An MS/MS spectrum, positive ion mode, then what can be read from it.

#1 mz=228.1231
strong (>30%): 57.071 [C4H9+] 67.055 [C5H7+] 81.070 [C6H9+] 84.960 95.086 [C7H11+] 109.101 [C8H13+] 163.940 182.096 228.123 [C11H18NO4+ (precursor)]
medium (5-30%): 55.055 [C4H7+] 55.935 56.965 60.045 [C2H6NO+] 69.070 [C5H9+] 72.081 [C4H10N+] 79.055 [C6H7+] 84.045 [C4H6NO+] 84.081 [C5H10N+] 86.097 [C5H12N+] 113.964 207.024 210.112
Identity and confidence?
The ion is C11H18NO4+. Confidence 0.96. Elutes at 2.1 min.

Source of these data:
Instrument: Q Exactive Plus
Method: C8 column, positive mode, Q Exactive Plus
Run type: pooled QC
Study: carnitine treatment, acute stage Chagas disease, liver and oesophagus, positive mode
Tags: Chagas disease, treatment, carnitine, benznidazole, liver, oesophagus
